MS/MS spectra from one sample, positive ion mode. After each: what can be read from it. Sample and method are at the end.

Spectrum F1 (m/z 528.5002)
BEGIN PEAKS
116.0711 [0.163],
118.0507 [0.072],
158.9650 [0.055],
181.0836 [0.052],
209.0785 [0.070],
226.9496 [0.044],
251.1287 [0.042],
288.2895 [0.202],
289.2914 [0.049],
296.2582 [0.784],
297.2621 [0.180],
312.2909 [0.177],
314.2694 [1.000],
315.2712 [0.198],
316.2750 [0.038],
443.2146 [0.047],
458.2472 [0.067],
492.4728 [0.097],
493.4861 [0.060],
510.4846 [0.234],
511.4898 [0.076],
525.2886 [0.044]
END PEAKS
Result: Assigned ions: 314.2694 C18H36NO3+, 312.2909 C19H38NO2+, 288.2895 C17H38NO2+. C32H66NO4+; most likely C32H65NO4 as [M+H]+. No structure assigned. Estimated probability 0.93. Retention 10.5 min.

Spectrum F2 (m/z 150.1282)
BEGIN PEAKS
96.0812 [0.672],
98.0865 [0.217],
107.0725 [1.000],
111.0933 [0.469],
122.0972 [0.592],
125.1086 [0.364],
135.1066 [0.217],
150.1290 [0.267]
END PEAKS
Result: Composition C10H16N+; not identified further. Estimated probability 1.00. Retention 12.1 min.

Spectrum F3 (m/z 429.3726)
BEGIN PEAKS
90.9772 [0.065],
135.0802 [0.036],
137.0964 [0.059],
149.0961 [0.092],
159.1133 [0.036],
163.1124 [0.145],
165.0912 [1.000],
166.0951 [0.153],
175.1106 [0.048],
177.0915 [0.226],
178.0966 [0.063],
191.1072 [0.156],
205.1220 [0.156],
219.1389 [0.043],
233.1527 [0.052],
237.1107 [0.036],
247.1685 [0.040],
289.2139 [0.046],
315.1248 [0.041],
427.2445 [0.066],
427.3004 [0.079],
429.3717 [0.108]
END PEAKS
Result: Composition C29H49O2+; not identified further. Class: Prenol lipids. Estimated probability 0.98. Retention 10.4 min.
Candidates for C29H48O2 [M+H]+, with the chance of each: 0.26 Cc1c(C)c2c(c(C)c1O)CCC(C)(C=CCC(C)CCCC(C)CCCC(C)C)O2; 0.74 not listed

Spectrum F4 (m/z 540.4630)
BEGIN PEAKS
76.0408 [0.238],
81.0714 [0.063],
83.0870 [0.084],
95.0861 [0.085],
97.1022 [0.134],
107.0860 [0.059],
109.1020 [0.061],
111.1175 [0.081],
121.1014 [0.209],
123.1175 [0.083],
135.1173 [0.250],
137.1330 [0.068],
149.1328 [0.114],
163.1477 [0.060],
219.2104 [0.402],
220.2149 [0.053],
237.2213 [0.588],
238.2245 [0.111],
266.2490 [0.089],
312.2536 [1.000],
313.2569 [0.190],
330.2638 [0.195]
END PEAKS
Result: Main product ions: 312.2536 C18H34NO3+, 237.2213 C16H29O+, 219.2104 C16H27+, 135.1173 C10H15+. C32H62NO5+; most likely C32H61NO5 as [M+H]+. No structure assigned. Class: Carboxylic acids and derivatives. Estimated probability 1.00. Retention 10.4 min.
Candidates for C32H61NO5 [M+H]+, with the chance of each: 0.12 CCCCCCCCCCCCCC(=O)OC(CCCCCCCCCCCCC)CC(=O)NCC(=O)O (in silico); 0.07 CC(C)CCCCCCCCCCC(=O)OC(CCCCCCCCCCC(C)C)CC(=O)NCC(=O)O; 0.05 2-(8-tetradecanoyloxyhexadecanoylamino)acetic acid, CCCCCCCCCCCCCC(=O)OC(CCCCCCCC)CCCCCCC(=O)NCC(=O)O; 0.76 not listed

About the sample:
Sample origin: Kyphosus hawaiiensis
Instrument: maXis
Preparation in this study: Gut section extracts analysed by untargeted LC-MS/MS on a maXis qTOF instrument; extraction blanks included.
Treatment: Sargassum diet
Setting: farmed
Material: hindgut
Dataset: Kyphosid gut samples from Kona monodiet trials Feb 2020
